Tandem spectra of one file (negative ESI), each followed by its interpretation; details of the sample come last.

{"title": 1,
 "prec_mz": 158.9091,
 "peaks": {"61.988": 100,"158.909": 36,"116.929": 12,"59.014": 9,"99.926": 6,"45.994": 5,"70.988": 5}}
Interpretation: Unknown. Elutes at 444 s. Energy setting: 77.

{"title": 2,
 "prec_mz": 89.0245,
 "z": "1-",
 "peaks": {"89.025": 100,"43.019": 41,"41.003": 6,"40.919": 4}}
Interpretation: The ion is C3H5O3-. Estimated probability 1.00. Elutes at 453 s. Energy setting: 77.
Assigned peaks: 41.003 C2HO- (CH4O2 lost); 43.019 C2H3O- (CH2O2 lost); 89.025 precursor

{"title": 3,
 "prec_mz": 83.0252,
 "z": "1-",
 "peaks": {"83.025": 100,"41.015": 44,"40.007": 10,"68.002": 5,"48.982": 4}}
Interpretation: Likely formula C3H4N2O ([M-H]-, ion C3H3N2O-). Estimated probability 0.99. Elutes at 457 s. Energy setting: 77.
Ranked candidates for C3H4N2O [M-H]-: 0.43 N-cyanoacetamide, CC(=O)NC#N; 0.57 something else
Assigned peaks: 68.002 C2N2O-•; 83.025 precursor

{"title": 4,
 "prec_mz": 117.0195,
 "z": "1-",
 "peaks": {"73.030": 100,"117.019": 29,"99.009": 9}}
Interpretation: Likely formula C4H6O4 ([M-H]-, ion C4H5O4-). Estimated probability 0.96. Elutes at 458 s. Energy setting: 77.
Ranked candidates for C4H6O4 [M-H]-: 0.37 Succinic acid, O=C(O)CCC(=O)O; 0.63 something else
Assigned peaks: 73.030 C3H5O2- (CO2 lost); 99.009 C4H3O3- (H2O lost); 117.019 precursor

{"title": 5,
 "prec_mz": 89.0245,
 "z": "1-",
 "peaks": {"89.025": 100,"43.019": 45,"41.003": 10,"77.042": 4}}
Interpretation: The ion is C3H5O3-. Estimated probability 1.00. Elutes at 460 s. Energy setting: 77.
Assigned peaks: 41.003 C2HO- (CH4O2 lost); 43.019 C2H3O- (CH2O2 lost); 89.025 precursor

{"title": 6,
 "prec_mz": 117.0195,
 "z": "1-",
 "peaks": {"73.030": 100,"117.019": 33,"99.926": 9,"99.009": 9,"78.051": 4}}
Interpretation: Likely formula C4H6O4 ([M-H]-, ion C4H5O4-). Estimated probability 0.97. Elutes at 461 s. Energy setting: 77.
Ranked candidates for C4H6O4 [M-H]-: 0.37 Succinic acid, O=C(O)CCC(=O)O; 0.63 something else
Assigned peaks: 73.030 C3H5O2- (CO2 lost); 99.009 C4H3O3- (H2O lost); 117.019 precursor

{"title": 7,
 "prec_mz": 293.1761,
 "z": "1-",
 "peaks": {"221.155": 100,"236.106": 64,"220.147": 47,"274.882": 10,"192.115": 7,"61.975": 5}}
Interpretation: Precursor ion composition C17H25O4-; no structure assigned. Elutes at 461 s. Energy setting: 77.
Assigned peaks: 220.147 C14H20O2-•; 221.155 C14H21O2- (C3H4O2 lost); 236.106 C13H16O4-•

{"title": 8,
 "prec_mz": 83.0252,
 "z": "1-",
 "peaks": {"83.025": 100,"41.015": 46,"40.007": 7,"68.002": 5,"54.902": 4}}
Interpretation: Likely formula C3H4N2O ([M-H]-, ion C3H3N2O-). Estimated probability 0.99. Elutes at 461 s. Energy setting: 77.
Ranked candidates for C3H4N2O [M-H]-: 0.43 N-cyanoacetamide, CC(=O)NC#N; 0.57 something else
Assigned peaks: 68.002 C2N2O-•; 83.025 precursor

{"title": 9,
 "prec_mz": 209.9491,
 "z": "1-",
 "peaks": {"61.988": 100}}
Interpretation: Not annotated. Elutes at 462 s. Energy setting: 77.

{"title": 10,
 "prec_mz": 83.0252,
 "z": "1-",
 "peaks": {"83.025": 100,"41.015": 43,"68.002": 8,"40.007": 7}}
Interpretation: Likely formula C3H4N2O ([M-H]-, ion C3H3N2O-). Estimated probability 0.99. Elutes at 465 s. Energy setting: 77.
Ranked candidates for C3H4N2O [M-H]-: 0.43 N-cyanoacetamide, CC(=O)NC#N; 0.57 something else
Assigned peaks: 68.002 C2N2O-•; 83.025 precursor

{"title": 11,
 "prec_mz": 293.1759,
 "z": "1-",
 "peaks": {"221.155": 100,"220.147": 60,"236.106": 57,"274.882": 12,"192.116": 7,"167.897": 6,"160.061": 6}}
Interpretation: Formula only (level 4): ion C17H25O4-; adduct uncertain. Elutes at 465 s. Energy setting: 77.
Assigned peaks: 220.147 C14H20O2-•; 221.155 C14H21O2- (C3H4O2 lost); 236.106 C13H16O4-•

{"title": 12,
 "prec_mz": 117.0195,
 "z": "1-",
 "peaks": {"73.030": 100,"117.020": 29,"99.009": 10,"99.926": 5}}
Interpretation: Likely formula C4H6O4 ([M-H]-, ion C4H5O4-). Estimated probability 0.97. Elutes at 467 s. Energy setting: 77.
Ranked candidates for C4H6O4 [M-H]-: 0.37 Succinic acid, O=C(O)CCC(=O)O; 0.63 something else
Assigned peaks: 73.030 C3H5O2- (CO2 lost); 99.009 C4H3O3- (H2O lost); 117.020 precursor

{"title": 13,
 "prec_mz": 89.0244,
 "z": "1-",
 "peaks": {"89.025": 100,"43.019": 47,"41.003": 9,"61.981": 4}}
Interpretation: The ion is C3H5O3-. Estimated probability 1.00. Elutes at 468 s. Energy setting: 77.
Assigned peaks: 41.003 C2HO- (CH4O2 lost); 43.019 C2H3O- (CH2O2 lost); 89.025 precursor

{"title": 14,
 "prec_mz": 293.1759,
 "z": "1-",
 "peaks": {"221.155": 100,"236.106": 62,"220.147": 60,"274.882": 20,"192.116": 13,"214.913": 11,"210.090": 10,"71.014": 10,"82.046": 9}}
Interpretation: Unknown. Elutes at 468 s. Energy setting: 77.

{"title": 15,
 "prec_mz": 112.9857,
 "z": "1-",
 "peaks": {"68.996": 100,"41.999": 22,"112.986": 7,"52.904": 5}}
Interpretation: Likely formula C2HF3O2 ([M-H]-, ion C2F3O2-). Estimated probability 0.99. Elutes at 470 s. Energy setting: 77.
Ranked candidates for C2HF3O2 [M-H]-: 0.49 Trifluoroacetic acid, O=C(O)C(F)(F)F; 0.11 2,2-difluoro-2-hydroxyacetyl fluoride, O=C(F)C(O)(F)F; 0.05 3,3,4-trifluorodioxetane, FC1OOC1(F)F; 0.35 something else
Assigned peaks: 68.996 CF3- (CO2 lost); 112.986 precursor

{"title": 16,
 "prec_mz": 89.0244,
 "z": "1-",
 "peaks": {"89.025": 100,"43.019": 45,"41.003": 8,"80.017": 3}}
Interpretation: The ion is C3H5O3-. Estimated probability 1.00. Elutes at 471 s. Energy setting: 77.
Assigned peaks: 41.003 C2HO- (CH4O2 lost); 43.019 C2H3O- (CH2O2 lost); 89.025 precursor

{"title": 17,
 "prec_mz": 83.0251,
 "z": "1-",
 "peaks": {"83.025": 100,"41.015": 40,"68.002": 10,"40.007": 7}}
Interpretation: Likely formula C3H4N2O ([M-H]-, ion C3H3N2O-). Estimated probability 0.99. Elutes at 472 s. Energy setting: 77.
Ranked candidates for C3H4N2O [M-H]-: 0.43 N-cyanoacetamide, CC(=O)NC#N; 0.57 something else
Assigned peaks: 68.002 C2N2O-•; 83.025 precursor

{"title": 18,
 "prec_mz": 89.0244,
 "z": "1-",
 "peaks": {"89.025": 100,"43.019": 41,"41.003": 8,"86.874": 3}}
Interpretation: The ion is C3H5O3-. Estimated probability 1.00. Elutes at 475 s. Energy setting: 77.
Assigned peaks: 41.003 C2HO- (CH4O2 lost); 43.019 C2H3O- (CH2O2 lost); 89.025 precursor

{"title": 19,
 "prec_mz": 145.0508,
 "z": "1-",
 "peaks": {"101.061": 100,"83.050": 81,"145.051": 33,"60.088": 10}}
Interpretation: The ion is C6H9O4-. Estimated probability 1.00. Elutes at 475 s. Energy setting: 77.
Assigned peaks: 83.050 C5H7O- (CH2O3 lost); 101.061 C5H9O2- (CO2 lost); 145.051 precursor

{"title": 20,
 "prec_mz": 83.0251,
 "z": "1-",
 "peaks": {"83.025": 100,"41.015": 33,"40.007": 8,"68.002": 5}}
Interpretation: Likely formula C3H4N2O ([M-H]-, ion C3H3N2O-). Estimated probability 0.99. Elutes at 476 s. Energy setting: 77.
Ranked candidates for C3H4N2O [M-H]-: 0.43 N-cyanoacetamide, CC(=O)NC#N; 0.57 something else
Assigned peaks: 68.002 C2N2O-•; 83.025 precursor

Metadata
Species: Escherichia coli
MS platform: Thermo Orbitrap Exploris 240
Strain: clinical isolate
Treatment: untreated growth control
Time: 2 h
Material: bacterial cell pellet
Run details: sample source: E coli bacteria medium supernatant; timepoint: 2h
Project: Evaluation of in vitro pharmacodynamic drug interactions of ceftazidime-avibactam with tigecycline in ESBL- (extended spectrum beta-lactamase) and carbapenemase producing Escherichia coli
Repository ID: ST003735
